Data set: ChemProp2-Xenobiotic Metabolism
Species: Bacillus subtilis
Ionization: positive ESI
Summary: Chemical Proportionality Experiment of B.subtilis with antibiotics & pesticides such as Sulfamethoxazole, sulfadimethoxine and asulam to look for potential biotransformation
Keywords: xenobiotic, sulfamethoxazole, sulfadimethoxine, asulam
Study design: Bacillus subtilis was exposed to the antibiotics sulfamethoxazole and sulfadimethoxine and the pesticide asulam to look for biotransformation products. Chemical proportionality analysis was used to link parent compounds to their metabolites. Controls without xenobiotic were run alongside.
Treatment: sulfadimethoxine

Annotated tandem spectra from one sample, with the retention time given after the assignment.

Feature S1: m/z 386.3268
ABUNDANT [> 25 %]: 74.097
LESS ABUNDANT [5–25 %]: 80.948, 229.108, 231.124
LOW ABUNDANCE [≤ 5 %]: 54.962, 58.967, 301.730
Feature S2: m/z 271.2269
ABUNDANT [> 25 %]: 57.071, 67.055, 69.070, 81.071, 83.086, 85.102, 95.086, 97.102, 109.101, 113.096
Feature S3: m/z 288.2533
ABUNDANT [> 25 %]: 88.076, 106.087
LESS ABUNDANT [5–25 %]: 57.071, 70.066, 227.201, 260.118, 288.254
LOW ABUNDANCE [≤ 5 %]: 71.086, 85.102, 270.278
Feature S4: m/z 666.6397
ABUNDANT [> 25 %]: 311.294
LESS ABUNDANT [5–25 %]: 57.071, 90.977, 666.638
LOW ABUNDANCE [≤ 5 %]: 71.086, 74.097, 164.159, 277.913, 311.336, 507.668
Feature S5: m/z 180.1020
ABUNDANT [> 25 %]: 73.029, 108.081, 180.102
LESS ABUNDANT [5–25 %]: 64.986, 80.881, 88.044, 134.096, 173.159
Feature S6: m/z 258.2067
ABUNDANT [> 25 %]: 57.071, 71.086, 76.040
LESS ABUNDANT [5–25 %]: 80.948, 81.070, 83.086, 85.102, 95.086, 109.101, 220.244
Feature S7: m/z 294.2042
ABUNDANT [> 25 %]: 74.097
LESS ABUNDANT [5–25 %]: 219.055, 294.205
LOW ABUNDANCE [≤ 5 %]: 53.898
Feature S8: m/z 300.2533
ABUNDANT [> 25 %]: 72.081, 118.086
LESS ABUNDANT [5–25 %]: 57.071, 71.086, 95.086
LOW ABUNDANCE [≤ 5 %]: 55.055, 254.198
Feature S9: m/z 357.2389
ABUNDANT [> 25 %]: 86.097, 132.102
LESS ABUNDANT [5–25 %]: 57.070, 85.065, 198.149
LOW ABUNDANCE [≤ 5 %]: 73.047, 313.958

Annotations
S1 (386.3268): Ion formula C22H44NO4+; adduct and structure open. Elutes at 255 s.
Assigned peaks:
  74.097 = C4H12N+
S2 (271.2269): C16H31O3+; most likely C16H30O3 as [M+H]+. No structure assigned. Elutes at 306 s.
Assigned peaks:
  57.071 = C4H9+
  67.055 = C5H7+
  69.070 = C5H9+
  81.071 = C6H9+
  83.086 = C6H11+
  85.102 = C6H13+
  95.086 = C7H11+
  97.102 = C7H13+
  109.101 = C8H13+
  113.096 = C7H13O+
Chance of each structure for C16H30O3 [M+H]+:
  10-keto palmitic acid, CCCCCCC(=O)CCCCCCCCC(=O)O 30%
  other 70%
S3 (288.2533): [M+H]+ of Lauryl diethanolamide (C16H33NO3); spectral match. CCCCCCCCCCCC(=O)N(CCO)CCO Chain, branch and double-bond positions are not determined. Elutes at 278 s.
Assigned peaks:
  57.071 = C4H9+
  70.066 = C4H8N+
  71.086 = C5H11+
  85.102 = C6H13+
  88.076 = C4H10NO+
  106.087 = C4H12NO2+
  227.201 = C14H27O2+ (C2H7NO lost)
  288.254 = C16H34NO3+ (precursor)
S4 (666.6397): Ion formula C42H84NO4+; adduct and structure open. Likely class: Fatty Acyls. Elutes at 374 s.
Assigned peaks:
  57.071 = C4H9+
  71.086 = C5H11+
  74.097 = C4H12N+
  311.294 = C20H39O2+
  666.638 = C42H84NO4+ (precursor)
Chance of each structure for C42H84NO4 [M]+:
  dimethylbis[2-(octadecanoyloxy)ethyl]azanium, CCCCCCCCCCCCCCCCCC(=O)OCC[N+](C)(C)CCOC(=O)CCCCCCCCCCCCCCCCC 34%
  other 66%
S5 (180.1020): Ion formula C10H14NO2+; adduct and structure open. Elutes at 383 s.
Assigned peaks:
  73.029 = C3H5O2+
  108.081 = C7H10N+ (C3H4O2 lost)
  134.096 = C9H12N+ (CH2O2 lost)
  180.102 = C10H14NO2+ (precursor)
Chance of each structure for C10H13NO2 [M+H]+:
  3-hydroxy-N-(4-methylphenyl)propanamide, Cc1ccc(NC(=O)CCO)cc1 10%
  5-(3-hydroxypropionyl)-2,3-dihydro-1H-pyrrolizine, O=C(CCO)c1ccc2n1CCC2 3%
  other 87%
S6 (258.2067): [M+H]+ of C14H27NO3: N-Lauroylglycine, CCCCCCCCCCCC(=O)NCC(=O)O, or an isomer much like it. Likely class: Carboxylic acids and derivatives. Elutes at 288 s.
Assigned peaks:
  57.071 = C4H9+
  71.086 = C5H11+
  76.040 = C2H6NO2+
  81.070 = C6H9+
  83.086 = C6H11+
  85.102 = C6H13+
  95.086 = C7H11+
  109.101 = C8H13+
Chance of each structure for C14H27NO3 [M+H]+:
  N-Lauroylglycine, CCCCCCCCCCCC(=O)NCC(=O)O 91%
  other 9%
S7 (294.2042): C15H29NNaO3+; most likely C15H29NO3 as [M+Na]+. No structure assigned. Likely class: Carboxylic acids and derivatives. This ion alone may not settle the call. Elutes at 287 s.
Assigned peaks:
  74.097 = C4H12N+
  294.205 = C15H29NNaO3+ (precursor)
S8 (300.2533): C17H34NO3+; most likely C17H33NO3 as [M+H]+. No structure assigned. Likely class: Carboxylic acids and derivatives. Elutes at 308 s.
Assigned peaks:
  57.071 = C4H9+
  71.086 = C5H11+
  72.081 = C4H10N+
  95.086 = C7H11+
  118.086 = C5H12NO2+
Chance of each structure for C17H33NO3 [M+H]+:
  2-(dodecanoylamino)pentanoic acid, CCCCCCCCCCCC(=O)NC(CCC)C(=O)O 23%
  Val-C12:0, CCCCCCCCCCCC(=O)NC(C(=O)O)C(C)C 13%
  other 64%
S9 (357.2389): C18H33N2O5+; most likely C18H32N2O5 as [M+H]+. No structure assigned. Elutes at 264 s.
Assigned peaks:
  57.070 = C4H9+
  85.065 = C5H9O+
  86.097 = C5H12N+
  132.102 = C6H14NO2+
  198.149 = C11H20NO2+
